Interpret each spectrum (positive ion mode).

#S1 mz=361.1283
{"peak_mz": [329.101, 167.070, 179.070, 207.065, 361.127, 333.133, 181.050, 330.106, 181.085, 283.096, 189.091, 321.166, 99.044, 301.107], "intensity": [100, 82, 53, 51, 32, 31, 21, 19, 18, 13, 13, 13, 13, 12], "label": ["C18H17O6+ loss of CH4O", "C9H11O3+", "C10H11O3+", "C11H11O4+", "C19H21O7+ (precursor)", "C18H21O6+ loss of CO", "C9H9O4+", "", "C10H13O3+", "C17H15O4+ loss of C2H6O3", "C12H13O2+", "", "C5H7O2+", "C17H17O5+ loss of C2H4O2"]}
-> Likely formula C19H20O7 ([M+H]+, ion C19H21O7+). Observed at 253 s.

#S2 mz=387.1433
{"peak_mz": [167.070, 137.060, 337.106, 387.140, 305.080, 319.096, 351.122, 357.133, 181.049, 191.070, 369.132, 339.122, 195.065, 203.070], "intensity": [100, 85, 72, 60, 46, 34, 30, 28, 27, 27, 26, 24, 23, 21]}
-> Not annotated. Observed at 269 s.

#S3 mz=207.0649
{"peak_mz": [207.065, 179.070, 147.044, 164.046, 119.049, 151.075, 192.041, 136.052, 91.054, 177.054, 149.059, 121.065, 174.031, 84.960], "intensity": [100, 28, 20, 20, 15, 13, 10, 5, 5, 3, 3, 3, 3, 3], "label": ["C11H11O4+ (precursor)", "C10H11O3+ loss of CO", "C9H7O2+ loss of C2H4O2", "C9H8O3+•", "C8H7O+ loss of C3H4O3", "C9H11O2+ loss of C2O2", "C10H8O4+•", "C8H8O2+•", "C7H7+", "C10H9O3+ loss of CH2O", "C9H9O2+ loss of C2H2O2", "C8H9O+ loss of C3H2O3", "", ""]}
-> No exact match. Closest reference: 3,4-Dimethoxycinnamic acid, COc1ccc(C=CC(=O)O)cc1OC ([M+H-H2O]+ 191.0703), shifted by +15.9949 (+O). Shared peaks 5, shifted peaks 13. Ion formula C11H11O4+. The scaffold is a hypothesis. Observed at 279 s.

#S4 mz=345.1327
{"peak_mz": [313.106, 345.132, 137.060, 191.070, 314.112, 295.096, 131.049, 299.091, 267.102, 285.111, 253.085, 327.122, 175.075, 163.075], "intensity": [100, 82, 74, 61, 24, 24, 20, 18, 17, 17, 15, 15, 15, 13], "label": ["C18H17O5+ loss of CH4O", "C19H21O6+ (precursor)", "C8H9O2+", "C11H11O3+", "", "C18H15O4+ loss of CH6O2", "C9H7O+", "C17H15O5+ loss of C2H6O", "C17H15O3+ loss of C2H6O3", "C17H17O4+ loss of C2H4O2", "C16H13O3+ loss of C3H8O3", "C19H19O5+ loss of H2O", "C11H11O2+", "C10H11O2+"]}
-> The ion is C19H21O6+. Observed at 283 s.

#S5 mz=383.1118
{"peak_mz": [383.112, 305.080, 277.086, 323.091, 321.076, 99.044, 293.080, 306.085, 307.095, 265.085, 278.091, 337.106, 153.054, 322.082], "intensity": [100, 39, 15, 10, 9, 7, 6, 6, 5, 5, 5, 4, 4, 4], "label": ["C21H19O7+ (precursor)", "C19H13O4+ loss of C2H6O3", "C18H13O3+", "C19H15O5+ loss of C2H4O2", "C19H13O5+ loss of C2H6O2", "C5H7O2+", "C18H13O4+ loss of C3H6O3", "", "C19H15O4+ loss of C2H4O3", "C17H13O3+", "", "C20H17O5+ loss of CH2O2", "C8H9O3+", ""]}
-> The ion is C21H19O7+. Observed at 284 s.

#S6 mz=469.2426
{"peak_mz": [469.241, 125.096, 97.101, 189.112, 133.101, 227.127, 83.085, 107.085, 161.096, 225.111, 55.054, 179.106, 81.070, 151.112], "intensity": [100, 59, 49, 46, 29, 27, 21, 17, 17, 14, 14, 12, 12, 10], "label": ["C24H37O9+ (precursor)", "C8H13O+", "C7H13+", "C9H17O4+", "C10H13+", "C12H19O4+", "C6H11+", "C8H11+", "C11H13O+", "C12H17O4+", "C4H7+", "C11H15O2+", "C6H9+", "C10H15O+"]}
-> Best ion formula, uncertain: C24H37O9+. Observed at 304 s.

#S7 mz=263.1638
{"peak_mz": [263.164, 163.111, 193.086, 99.044, 151.075, 109.065, 121.101, 95.049, 95.086, 107.085, 81.070, 205.122, 133.065, 243.106], "intensity": [100, 94, 90, 65, 57, 47, 44, 43, 41, 41, 38, 38, 37, 29], "label": ["C16H23O3+ (precursor)", "C11H15O+", "C11H13O3+ loss of C5H10", "C5H7O2+", "C9H11O2+", "C7H9O+", "C9H13+", "C6H7O+", "C7H11+", "C8H11+", "C6H9+", "C13H17O2+ loss of C3H6O", "C9H9O+", ""]}
-> The ion is C16H23O3+. Observed at 304 s.

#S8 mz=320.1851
{"peak_mz": [155.106, 120.081, 95.085, 166.086, 137.096, 109.101, 119.085, 320.189, 93.070, 99.044, 156.110, 71.049, 85.028, 107.085], "intensity": [100, 39, 36, 36, 19, 19, 14, 9, 8, 5, 5, 5, 5, 5], "label": ["C9H15O2+", "C8H10N+", "C7H11+", "C9H12NO2+", "C9H13O+", "C8H13+", "C9H11+", "", "C7H9+", "C5H7O2+", "", "C4H7O+", "C4H5O2+", "C8H11+"]}
-> Likely formula C18H25NO4 ([M+H]+, ion C18H26NO4+). Observed at 306 s.

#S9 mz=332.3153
{"peak_mz": [332.315, 270.279, 149.060, 88.076, 102.091, 167.070, 93.070, 271.282, 314.306, 137.060, 91.054, 107.085, 111.080, 81.070], "intensity": [100, 39, 19, 6, 5, 4, 4, 3, 3, 3, 3, 2, 2, 2], "label": ["C19H42NO3+ (precursor)", "C17H36NO+ loss of C2H6O2", "", "", "", "", "C7H9+", "", "C19H40NO2+ loss of H2O", "", "C7H7+", "C8H11+", "C7H11O+", "C6H9+"]}
-> Best ion formula, uncertain: C19H42NO3+. Observed at 335 s.

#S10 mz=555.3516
{"peak_mz": [125.096, 293.211, 189.112, 227.127, 97.101, 555.347, 245.138, 109.101, 107.085, 67.054, 83.085, 399.237, 275.200, 95.085], "intensity": [100, 84, 83, 83, 74, 50, 42, 40, 35, 34, 33, 32, 31, 30], "label": ["C8H13O+", "C18H29O3+", "C9H17O4+", "C12H19O4+", "C7H13+", "C30H51O9+ (precursor)", "C12H21O5+", "C8H13+", "C8H11+", "C5H7+", "C6H11+", "C21H35O7+", "C18H27O2+", "C7H11+"]}
-> Best ion formula, uncertain: C30H51O9+. Observed at 340 s.

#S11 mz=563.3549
{"peak_mz": [563.356, 447.272, 421.257, 505.314, 363.214, 125.096, 189.112, 545.350, 353.229, 227.127, 95.085, 361.234, 465.284, 107.085], "intensity": [100, 11, 7, 7, 6, 4, 3, 3, 3, 3, 3, 3, 2, 2], "label": ["C30H52NaO8+ (precursor)", "C24H40NaO6+", "", "C27H46NaO7+ loss of C3H6O", "C19H32NaO5+", "C8H13O+", "C9H17O4+", "", "C18H34NaO5+", "C12H19O4+", "C7H11+", "C20H34NaO4+", "C26H41O7+ loss of C4H11NaO", "C8H11+"]}
-> Likely formula C30H52O8 ([M+Na]+, ion C30H52NaO8+). Observed at 345 s.

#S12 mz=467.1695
{"peak_mz": [203.106, 207.065, 219.101, 201.091, 171.080, 175.075, 189.091, 174.067, 95.086, 143.086, 247.060, 204.110, 107.085, 109.101], "intensity": [100, 57, 42, 26, 25, 16, 16, 10, 9, 9, 8, 8, 7, 7], "label": ["C13H15O2+", "C11H11O4+", "C13H15O3+", "C13H13O2+", "C12H11O+", "C11H11O2+", "C12H13O2+", "", "C7H11+", "C11H11+", "C13H11O5+", "", "C8H11+", "C8H13+"]}
-> Level 4: C26H27O8+. Observed at 347 s.

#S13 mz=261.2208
{"peak_mz": [203.179, 243.210, 261.221, 133.101, 147.117, 93.070, 109.101, 107.085, 187.148, 201.163, 121.101, 95.085, 151.111, 159.117], "intensity": [100, 91, 65, 45, 41, 40, 37, 31, 31, 31, 28, 27, 26, 25], "label": ["C15H23+ loss of C3H6O", "C18H27+ loss of H2O", "C18H29O+ (precursor)", "C10H13+", "C11H15+", "C7H9+", "C8H13+", "C8H11+", "C14H19+ loss of C4H10O", "C15H21+ loss of C3H8O", "C9H13+", "C7H11+", "C10H15O+", "C12H15+"]}
-> The ion is C18H29O+. Observed at 364 s.

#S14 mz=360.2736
{"peak_mz": [106.050, 60.045, 125.096, 88.039, 121.101, 95.086, 149.133, 69.070, 107.085, 109.101, 81.070, 85.065, 163.075, 189.127], "intensity": [100, 41, 12, 11, 8, 7, 7, 7, 7, 6, 6, 6, 6, 5], "label": ["C3H8NO3+", "C2H6NO+", "C8H13O+", "C3H6NO2+", "C9H13+", "C7H11+", "C11H17+", "C5H9+", "C8H11+", "C8H13+", "C6H9+", "C5H9O+", "C10H11O2+", "C13H17O+"]}
-> Likely formula C19H37NO5 ([M+H]+, ion C19H38NO5+). Class: Carboxylic acids and derivatives. Observed at 367 s.

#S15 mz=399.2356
{"peak_mz": [109.101, 399.238, 125.096, 67.054, 97.101, 189.112, 227.128, 173.117, 83.085, 107.085, 55.055, 81.070, 171.101, 119.085], "intensity": [100, 86, 83, 66, 64, 61, 41, 27, 26, 19, 19, 15, 9, 9], "label": ["C8H13+", "C21H35O7+ (precursor)", "C8H13O+", "C5H7+", "C7H13+", "C9H17O4+", "C12H19O4+", "C9H17O3+", "C6H11+", "C8H11+", "C4H7+", "C6H9+", "C9H15O3+", "C9H11+"]}
-> The ion is C21H35O7+. Possibly formed in the source. Observed at 369 s.

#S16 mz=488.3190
{"peak_mz": [93.070, 59.049, 111.080, 107.085, 91.054, 81.070, 429.297, 95.085, 125.096, 109.101, 55.054, 95.049, 133.101, 83.085], "intensity": [100, 66, 33, 21, 17, 16, 15, 14, 13, 11, 11, 10, 9, 8], "label": ["C7H9+", "C3H7O+", "C7H11O+", "C8H11+", "C7H7+", "C6H9+", "", "C7H11+", "C8H13O+", "C8H13+", "C4H7+", "C6H7O+", "C10H13+", "C6H11+"]}
-> Ion C25H46NO8+; neutral C25H42O8, RDBE 5; structure open. Observed at 383 s.

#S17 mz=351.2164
{"peak_mz": [113.060, 149.059, 99.080, 351.212, 71.085, 81.070, 105.033, 95.085, 155.070, 107.085, 93.069, 67.054, 133.101, 151.111], "intensity": [100, 52, 39, 36, 34, 24, 21, 19, 18, 18, 17, 14, 13, 13], "label": ["C6H9O2+", "C9H9O2+", "C6H11O+", "", "C5H11+", "C6H9+", "C7H5O+", "C7H11+", "C8H11O3+", "C8H11+", "C7H9+", "C5H7+", "C10H13+", "C10H15O+"]}
-> The ion is C20H31O5+. Observed at 384 s.

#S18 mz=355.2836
{"peak_mz": [109.101, 95.085, 57.070, 81.070, 67.054, 263.237, 245.226, 83.085, 69.070, 127.112, 123.117, 121.101, 97.101, 337.274], "intensity": [100, 77, 77, 64, 61, 47, 36, 36, 33, 32, 30, 27, 27, 23], "label": ["C8H13+", "C7H11+", "C4H9+", "C6H9+", "C5H7+", "C18H31O+ loss of C3H8O3", "C18H29+", "C6H11+", "C5H9+", "C8H15O+", "C9H15+", "C9H13+", "C7H13+", "C21H37O3+ loss of H2O"]}
-> The ion is C21H39O4+. Observed at 398 s.

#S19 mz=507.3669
{"peak_mz": [125.096, 97.101, 95.085, 507.370, 189.112, 81.070, 67.054, 89.060, 109.101, 107.085, 83.085, 55.054, 93.070, 57.070], "intensity": [100, 90, 78, 72, 70, 69, 54, 50, 46, 45, 38, 32, 32, 27], "label": ["C8H13O+", "C7H13+", "C7H11+", "C30H51O6+ (precursor)", "C9H17O4+", "C6H9+", "C5H7+", "", "C8H13+", "C8H11+", "C6H11+", "C4H7+", "C7H9+", "C4H9+"]}
-> The ion is C30H51O6+. Observed at 432 s.

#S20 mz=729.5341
{"peak_mz": [89.060, 133.086, 71.085, 57.070, 85.101, 177.112, 227.127, 87.044, 97.101, 117.091, 125.096, 83.085, 73.065, 130.086], "intensity": [100, 59, 40, 37, 29, 17, 14, 14, 10, 10, 10, 8, 8, 7], "label": ["C4H9O2+", "C6H13O3+", "C5H11+", "C4H9+", "C6H13+", "C8H17O4+", "C12H19O4+", "C4H7O2+", "C7H13+", "C6H13O2+", "C8H13O+", "C6H11+", "C4H9O+", ""]}
-> Likely formula C37H76O13 ([M+H]+, ion C37H77O13+). Class: Organooxygen compounds. Observed at 432 s.
Ranked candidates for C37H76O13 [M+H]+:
- 0.30 CCCCCCCCCCCCCOCCOCCOCCOCCOCCOCCOCCOCCOCCOCCOCCOCCO
- 0.04 CC(C)CCCCCCCCCCOCCOCCOCCOCCOCCOCCOCCOCCOCCOCCOCCOCCO
- 0.66 none of these

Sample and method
Source given for the study: built environment
Acquired on: Q Exactive
Sample metadata: method: C18 positive ESI Q Exactive Plus; extract: 50% ethanol
Project: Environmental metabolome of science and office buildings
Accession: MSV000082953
